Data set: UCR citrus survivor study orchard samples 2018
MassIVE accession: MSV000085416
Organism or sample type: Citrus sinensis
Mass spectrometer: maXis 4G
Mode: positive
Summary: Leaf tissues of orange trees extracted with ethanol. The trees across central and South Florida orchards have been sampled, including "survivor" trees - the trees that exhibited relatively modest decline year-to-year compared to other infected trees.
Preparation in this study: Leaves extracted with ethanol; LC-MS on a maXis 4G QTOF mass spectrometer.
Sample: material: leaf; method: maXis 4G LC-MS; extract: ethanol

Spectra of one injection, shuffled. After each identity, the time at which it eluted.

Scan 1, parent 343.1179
peak 133.0641 / 17 C9H9O+
peak 153.0174 / 24 C7H5O4+ loss of C12H14O2
peak 181.0131 / 21 C8H5O5+ loss of C11H14O
peak 253.0843 / 15
peak 267.0674 / 18
peak 281.0800 / 58 C17H13O4+ loss of C2H6O2
peak 282.0886 / 125 C17H14O4+•
peak 283.0938 / 16
peak 284.0674 / 25
peak 285.0760 / 95 C16H13O5+ loss of C3H6O
peak 297.0742 / 70
peak 299.0910 / 124 C17H15O5+ loss of C2H4O
peak 300.0948 / 19
peak 309.0760 / 51 C18H13O5+ loss of CH6O
peak 310.0826 / 55 C18H14O5+•
peak 311.0548 / 21
peak 311.0914 / 35 C18H15O5+ loss of CH4O
peak 313.0703 / 310 C17H13O6+ loss of C2H6
peak 314.0746 / 39
peak 327.0867 / 83 C18H15O6+ loss of CH4
peak 328.0937 / 82 C18H16O6+•
peak 343.1175 / 999 C19H19O6+ (precursor)
Annotation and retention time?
Level 2: Scutellarein tetramethyl ether | C19H18O6 | [M+H]+ | COc1ccc(-c2cc(=O)c3c(OC)c(OC)c(OC)cc3o2)cc1. Class: Phenylpropanoids and polyketides / Flavonoids. Eluted at 5.3 min.

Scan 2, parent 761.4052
peak 215.0329 / 36
peak 215.0691 / 30
peak 229.0491 / 24
peak 229.0873 / 26
peak 245.0821 / 36
peak 257.0813 / 188 C15H13O4+
peak 258.0826 / 30
peak 259.0945 / 30
peak 271.0960 / 116 C16H15O4+
peak 272.0995 / 25
peak 313.1440 / 999 C19H21O4+
peak 314.1463 / 209
peak 381.2064 / 495 C24H29O4+
peak 382.2104 / 102
peak 383.2131 / 26
Annotation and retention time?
The ion is C48H57O8+. Likely class: Coumarins and derivatives. Eluted at 9.2 min.
Candidates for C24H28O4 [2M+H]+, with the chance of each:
  Ponfolin, C=CC(C)(C)Oc1c2c(c(C(C)(C)C=C)c3oc(=O)ccc13)OC(C)(C)C=C2: 0.30
  Clausarin, C=CC(C)(C)c1cc2c(O)c3c(c(C(C)(C)C=C)c2oc1=O)OC(C)(C)C=C3: 0.07
  none of these: 0.63

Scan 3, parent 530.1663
peak 144.0433 / 20
peak 162.0550 / 999 C9H8NO2+
peak 163.0592 / 104
peak 175.0392 / 29
peak 207.0656 / 182 C11H11O4+
peak 208.0667 / 24
peak 259.0979 / 34
peak 369.1151 / 26
Which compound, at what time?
The ion is C26H28NO11+. Likely class: Organooxygen compounds. Eluted at 3.3 min.

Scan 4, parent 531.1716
peak 119.0488 / 36
peak 147.0431 / 95 C9H7O2+
peak 160.0775 / 22
peak 175.0382 / 226 C10H7O3+
peak 176.0417 / 27
peak 177.0536 / 30
peak 207.0651 / 999 C11H11O4+
peak 208.0690 / 99
peak 259.0984 / 39
peak 351.1081 / 49 C17H19O8+ loss of C6H12O6
peak 369.1188 / 136
peak 370.1222 / 36
Annotation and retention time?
The ion is C23H31O14+. Likely class: Cinnamic acids and derivatives. Eluted at 2.6 min.

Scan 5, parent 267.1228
peak 115.0549 / 25
peak 129.0706 / 44 C10H9+ loss of C4H10O5
peak 131.0853 / 62 C10H11+ loss of C4H8O5
peak 141.0708 / 34
peak 142.0759 / 24
peak 144.0564 / 29
peak 157.0644 / 61 C11H9O+ loss of C3H10O4
peak 159.0798 / 111 C11H11O+ loss of C3H8O4
peak 161.0941 / 29
peak 171.0799 / 26
peak 187.0767 / 107
peak 189.0899 / 30
peak 203.0707 / 26
peak 204.0778 / 71
peak 205.0835 / 31
peak 216.0781 / 27
peak 219.1044 / 29
peak 221.1197 / 31
peak 231.1020 / 43 C14H15O3+ loss of 2 H2O
peak 237.1148 / 29
peak 249.1120 / 999 C14H17O4+ loss of H2O
peak 250.1148 / 150
Identity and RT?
Likely formula C14H18O5 ([M+H]+, ion C14H19O5+). Eluted at 2.2 min.

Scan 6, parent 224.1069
peak 105.0337 / 999 C7H5O+ loss of C8H9N
peak 106.0363 / 84
peak 207.0341 / 26
peak 224.1068 / 433 C15H14NO+ (precursor)
Annotation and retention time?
The ion is C15H14NO+. Eluted at 4.7 min.

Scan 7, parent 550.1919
peak 119.0494 / 98 C8H7O+
peak 121.0266 / 56
peak 137.0592 / 102 C8H9O2+
peak 147.0422 / 114
peak 175.0389 / 274 C10H7O3+
peak 177.0544 / 143 C10H9O3+
peak 179.0695 / 78 C10H11O3+
peak 203.0718 / 64
peak 205.0490 / 798 C11H9O4+
peak 206.0556 / 75
peak 207.0644 / 999 C11H11O4+
peak 208.0692 / 176
peak 260.0928 / 80
peak 297.1137 / 63
peak 321.1427 / 83
peak 334.0883 / 72
peak 335.0964 / 62 C13H19O10+
peak 352.1037 / 162
peak 355.1183 / 101
peak 547.2170 / 800
peak 548.2128 / 380
peak 548.2860 / 57
Annotation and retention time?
The ion is C26H32NO12+. Eluted at 2.5 min.

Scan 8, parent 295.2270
peak 81.0331 / 275 C5H5O+
peak 81.0684 / 66
peak 93.0705 / 194 C7H9+
peak 95.0487 / 151 C6H7O+
peak 101.0596 / 65 C5H9O2+ loss of C13H22O
peak 119.0855 / 70 C9H11+ loss of C9H20O3
peak 123.0810 / 71 C8H11O+ loss of C10H20O2
peak 130.1217 / 65
peak 133.1044 / 78
peak 139.0093 / 76
peak 147.1161 / 253 C11H15+ loss of C7H16O3
peak 151.1115 / 347 C10H15O+ loss of C8H16O2
peak 165.1257 / 146
peak 171.1149 / 65
peak 175.1126 / 80
peak 223.1099 / 66
peak 249.2194 / 88
peak 259.2053 / 119 C18H27O+ loss of 2 H2O
peak 275.0744 / 68
peak 277.2154 / 999 C18H29O2+ loss of H2O
peak 278.2191 / 216
peak 282.0700 / 129
Annotation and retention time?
The ion is C18H31O3+. Eluted at 7.5 min.

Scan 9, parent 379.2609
peak 93.0689 / 6
peak 203.0343 / 8
peak 212.0709 / 7
peak 217.1201 / 301 C12H18NaO2+ loss of C12H18
peak 218.1258 / 28
peak 229.0542 / 8
peak 229.0883 / 7
peak 254.0810 / 9
peak 257.0792 / 11
peak 259.0917 / 10
peak 313.1444 / 55
peak 314.1536 / 7
peak 363.2793 / 6
peak 371.1012 / 7
peak 377.2668 / 171
peak 379.2610 / 999 C24H36NaO2+ (precursor)
Which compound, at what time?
The ion is C24H36NaO2+. This ion alone may not settle the call. Eluted at 8.6 min.

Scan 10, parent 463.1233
peak 136.0761 / 164
peak 151.0388 / 40 C8H7O3+
peak 193.0973 / 39
peak 298.0459 / 69 C16H10O6+•
peak 313.0700 / 221 C17H13O6+ loss of C5H10O5
peak 314.0746 / 128
peak 327.0851 / 39 C18H15O6+ loss of C4H8O5
peak 328.0585 / 76
peak 335.1699 / 42
peak 343.0813 / 379 C18H15O7+ loss of C4H8O4
peak 344.0838 / 64
peak 353.1046 / 42
peak 363.1678 / 98
peak 367.0818 / 92 C20H15O7+ loss of C2H8O4
peak 373.0924 / 41 C19H17O8+ loss of C3H6O3
peak 391.1994 / 76
peak 397.0924 / 60 C21H17O8+ loss of CH6O3
peak 409.0928 / 61
peak 427.1023 / 141 C22H19O9+ loss of 2 H2O
peak 434.2388 / 98
peak 445.1117 / 166 C22H21O10+ loss of H2O
peak 463.1232 / 999 C22H23O11+ (precursor)
What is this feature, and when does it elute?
The ion is C22H23O11+. Likely class: Flavonoids. Eluted at 2.5 min.

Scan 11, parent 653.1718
peak 85.0283 / 41 C4H5O2+
peak 103.0395 / 27
peak 127.0378 / 111
peak 145.0499 / 47 C6H9O4+
peak 177.0542 / 32
peak 205.0474 / 22
peak 207.0644 / 22
peak 301.0305 / 26
peak 332.0517 / 183 C16H12O8+•
peak 333.0545 / 23
peak 347.0763 / 999 C17H15O8+
peak 348.0798 / 197
peak 355.1159 / 35
Annotation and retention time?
Likely formula C29H32O17 ([M+H]+, ion C29H33O17+). Eluted at 2.9 min.
Candidates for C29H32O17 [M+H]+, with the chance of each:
  COc1cc(-c2oc3c(OC)c(O)cc(O)c3c(=O)c2OC2OC(COC(=O)CC(C)(O)CC(=O)O)C(O)C(O)C2O)ccc1O: 0.29
  COc1cc(-c2oc3cc(O)c(OC)c(O)c3c(=O)c2OC2OC(COC(=O)CC(C)(O)CC(=O)O)C(O)C(O)C2O)ccc1O (in silico): 0.07
  none of these: 0.64

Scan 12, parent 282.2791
peak 81.0699 / 49 C6H9+
peak 83.0851 / 90 C6H11+ loss of C12H25NO
peak 85.0998 / 47
peak 86.0607 / 50 C4H8NO+ loss of C14H28
peak 95.0850 / 79 C7H11+ loss of C11H25NO
peak 97.1002 / 71 C7H13+ loss of C11H23NO
peak 100.0745 / 46
peak 107.0878 / 28
peak 109.0992 / 70
peak 111.0796 / 28 C7H11O+ loss of C11H25N
peak 111.1170 / 59 C8H15+ loss of C10H21NO
peak 114.0917 / 49 C6H12NO+ loss of C12H24
peak 121.1025 / 51
peak 123.1175 / 29 C9H15+ loss of C9H21NO
peak 125.0980 / 28
peak 135.1170 / 50 C10H15+ loss of C8H21NO
peak 142.1222 / 36 C8H16NO+ loss of C10H20
peak 149.1318 / 53 C11H17+ loss of C7H19NO
peak 247.2434 / 128
peak 265.2513 / 236 C18H33O+ loss of NH3
peak 266.2519 / 41
peak 282.2792 / 999 C18H36NO+ (precursor)
Annotation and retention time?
Likely formula C18H35NO ([M+H]+, ion C18H36NO+). Eluted at 9.3 min.

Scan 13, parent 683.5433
peak 231.1440 / 30
peak 350.2564 / 119
peak 350.7574 / 30
peak 353.2667 / 999 C19H38NaO4+
peak 354.2692 / 190
peak 355.2731 / 26
peak 515.3987 / 42
peak 515.8950 / 34
What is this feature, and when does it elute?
The ion is C38H76NaO8+. Eluted at 9.2 min.

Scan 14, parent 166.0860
peak 84.9620 / 148
peak 93.0683 / 52
peak 94.0708 / 35
peak 99.0280 / 34
peak 103.0579 / 34
peak 120.0534 / 35
peak 120.0807 / 999 C8H10N+ loss of CH2O2
peak 121.0844 / 36
peak 123.0433 / 57 C7H7O2+ loss of C2H5N
peak 124.0455 / 34
peak 125.9825 / 49
peak 127.0276 / 34
peak 137.0793 / 41
peak 140.0715 / 37
peak 147.1097 / 40
peak 148.0727 / 38
peak 149.0596 / 47 C9H9O2+ loss of NH3
peak 149.1046 / 49
peak 150.0900 / 62
peak 152.9913 / 42
peak 154.0555 / 35
peak 166.0856 / 313 C9H12NO2+ (precursor)
What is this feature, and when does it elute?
Likely formula C9H11NO2 ([M+H]+, ion C9H12NO2+). Eluted at 0.5 min.
Candidates, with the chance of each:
  Cinnamic acid, O=C(O)C=Cc1ccccc1 as [M+NH4]+: 0.10
  Phenylalanine, NC(Cc1ccccc1)C(=O)O as [M+H]+: 0.07
  none of these: 0.83

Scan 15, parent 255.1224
peak 85.0632 / 126
peak 91.0547 / 109 C7H7+ loss of C6H12O5
peak 93.0692 / 999 C7H9+ loss of C6H10O5
peak 95.0857 / 193 C7H11+ loss of C6H8O5
peak 97.9903 / 470
peak 121.0645 / 808 C8H9O+ loss of C5H10O4
peak 139.0765 / 204
peak 149.0597 / 485 C9H9O2+ loss of C4H10O3
peak 150.0652 / 117
peak 153.0928 / 342
peak 154.0999 / 115
peak 167.0697 / 115 C9H11O3+ loss of C4H8O2
peak 167.1060 / 329 C10H15O2+ loss of C3H4O3
peak 175.0392 / 189 C10H7O3+ loss of C3H12O2
peak 181.0847 / 287
peak 195.1016 / 355 C11H15O3+ loss of C2H4O2
peak 227.0706 / 582
peak 227.1279 / 283 C12H19O4+ loss of CO
peak 229.0441 / 155
peak 229.0710 / 126
peak 241.0842 / 111
peak 245.0793 / 718
Which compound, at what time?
The ion is C13H19O5+. Eluted at 5.8 min.

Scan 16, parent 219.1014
peak 115.0541 / 69 C9H7+ loss of C4H8O3
peak 129.0688 / 124 C10H9+ loss of C3H6O3
peak 130.0740 / 50
peak 131.0490 / 46 C9H7O+ loss of C4H8O2
peak 131.0858 / 111 C10H11+ loss of C3H4O3
peak 141.0697 / 79 C11H9+ loss of C2H6O3
peak 144.0879 / 31
peak 146.0693 / 25
peak 157.0644 / 60 C11H9O+ loss of C2H6O2
peak 158.0724 / 70 C11H10O+•
peak 159.0791 / 64
peak 160.0534 / 34
peak 170.0688 / 31
peak 174.0667 / 231 C11H10O2+•
peak 175.0743 / 82 C11H11O2+ loss of C2H4O
peak 186.0678 / 49 C12H10O2+•
peak 187.0744 / 27 C12H11O2+ loss of CH4O
peak 189.0904 / 413 C12H13O2+ loss of CH2O
peak 190.0949 / 41
peak 191.1080 / 31
peak 201.0910 / 145 C13H13O2+ loss of H2O
peak 219.1015 / 999 C13H15O3+ (precursor)
Which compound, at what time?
The ion is C13H15O3+. Eluted at 2.6 min.

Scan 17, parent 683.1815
peak 85.0289 / 32
peak 127.0396 / 53 C6H7O3+
peak 145.0482 / 37
peak 167.0700 / 23
peak 177.0545 / 22
peak 201.0566 / 29
peak 207.0648 / 44 C11H11O4+
peak 307.2630 / 21
peak 319.0432 / 107
peak 325.1074 / 29
peak 344.0525 / 22
peak 347.0373 / 120
peak 355.1189 / 27
peak 362.0592 / 46
peak 377.0865 / 999 C18H17O9+
peak 378.0898 / 190
peak 379.0933 / 31
peak 683.1876 / 22 C30H35O18+ (precursor)
Annotation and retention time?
Likely formula C30H34O18 ([M+H]+, ion C30H35O18+). Eluted at 3.0 min.

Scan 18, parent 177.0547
peak 89.0390 / 47 C7H5+ loss of C3H4O3
peak 105.0688 / 56 C8H9+ loss of C2O3
peak 117.0336 / 80 C8H5O+ loss of C2H4O2
peak 119.0874 / 28
peak 121.1019 / 127
peak 129.0650 / 51
peak 130.9988 / 63
peak 131.0829 / 44
peak 135.0416 / 63
peak 144.0580 / 38
peak 145.0287 / 719 C9H5O2+ loss of CH4O
peak 147.0434 / 101 C9H7O2+ loss of CH2O
peak 147.0799 / 70
peak 147.1048 / 24
peak 147.9816 / 59
peak 148.1119 / 28
peak 149.0577 / 279
peak 150.0140 / 77
peak 150.0633 / 164
peak 159.1088 / 42
peak 161.0979 / 61
peak 177.0548 / 999 C10H9O3+ (precursor)
Which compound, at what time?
The ion is C10H9O3+. Possibly formed in the source. Eluted at 3.3 min.

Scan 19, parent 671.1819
peak 127.0405 / 45
peak 131.0483 / 41 C9H7O+
peak 145.0505 / 35
peak 151.0374 / 43
peak 175.0392 / 102 C10H7O3+
peak 177.0542 / 117 C10H9O3+
peak 181.0484 / 61 C9H9O4+
peak 207.0654 / 359 C11H11O4+
peak 208.0706 / 44
peak 219.0993 / 47
peak 249.1127 / 194 C14H17O4+
peak 250.1185 / 41
peak 251.1319 / 48
peak 259.0984 / 39
peak 301.0314 / 55
peak 332.0511 / 177
peak 345.2406 / 65
peak 347.0766 / 999 C17H15O8+
peak 348.0800 / 174
peak 349.1414 / 123
peak 369.1206 / 36
peak 411.1976 / 75
Identity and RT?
Likely formula C29H34O18 ([M+H]+, ion C29H35O18+). Likely class: Flavonoids. Eluted at 2.3 min.

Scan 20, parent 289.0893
peak 81.0314 / 9 C3H6NaO+
peak 85.0286 / 7 C4H5O2+
peak 127.0364 / 88 C4H8NaO3+ loss of C6H10O5
peak 145.0470 / 7 C4H10NaO4+ loss of C6H8O4
peak 173.0639 / 7
peak 175.0377 / 7
peak 185.0425 / 70 C6H10NaO5+ loss of C4H8O3
peak 203.0524 / 159 C6H12NaO6+ loss of C4H6O2
peak 204.0552 / 17
peak 229.0856 / 70
peak 230.0869 / 15
peak 243.0498 / 16
peak 251.0683 / 37
peak 257.0650 / 6
peak 259.0984 / 10
peak 263.0786 / 6
peak 267.0710 / 17
peak 269.0794 / 21
peak 271.0797 / 6
peak 275.0748 / 23
peak 276.0783 / 7
peak 289.0889 / 999 C10H18NaO8+ (precursor)
What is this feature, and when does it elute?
Likely formula C10H18O8 ([M+Na]+, ion C10H18NaO8+). Eluted at 0.6 min.
Candidates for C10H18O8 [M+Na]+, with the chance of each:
  CC(C)(OC1OC(CO)C(O)C(O)C1O)C(=O)O: 0.50
  none of these: 0.50

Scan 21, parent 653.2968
peak 237.1379 / 40 C16H17N2+
peak 251.1145 / 37
peak 411.1138 / 39
peak 427.1699 / 37
peak 430.1900 / 58 C29H24N3O+
peak 442.1853 / 46 C24H28NO7+
peak 447.2137 / 42
peak 454.1689 / 67
peak 458.2011 / 40
peak 459.2176 / 46 C30H27N4O+ loss of C7H14O6
peak 476.2086 / 49
peak 487.2075 / 52
peak 519.2310 / 39
peak 534.2255 / 43
peak 547.2374 / 191
peak 548.2367 / 79
peak 575.2389 / 52
peak 607.2551 / 999 C35H35N4O6+ loss of C2H6O
peak 608.2602 / 273
peak 609.2661 / 125
peak 651.2872 / 55
peak 653.2983 / 192 C37H41N4O7+ (precursor)
Which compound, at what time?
Likely formula C37H40N4O7 ([M+H]+, ion C37H41N4O7+). Likely class: Tetrapyrroles and derivatives. Eluted at 9.1 min.

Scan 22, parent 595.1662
peak 145.0275 / 278 C9H5O2+
peak 177.0543 / 999 C10H9O3+
peak 178.0579 / 359
peak 207.0659 / 163 C11H11O4+
peak 265.1549 / 660
peak 266.1573 / 540
peak 295.0600 / 216 C17H11O5+
peak 325.0694 / 458 C18H13O6+
peak 326.0780 / 165 C18H14O6+•
peak 335.0891 / 124
peak 337.0702 / 444 C19H13O6+
peak 349.0745 / 154
peak 379.0831 / 204
peak 439.1025 / 180
peak 457.1115 / 350 C23H21O10+ loss of C4H10O5
peak 458.1107 / 135
peak 475.1212 / 263
peak 541.1352 / 145
peak 559.1447 / 167 C27H27O13+ loss of 2 H2O
peak 577.1543 / 409 C27H29O14+ loss of H2O
peak 578.1630 / 142 C27H30O14+•
peak 595.1652 / 227 C27H31O15+ (precursor)
What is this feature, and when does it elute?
The ion is C27H31O15+. Eluted at 1.4 min.
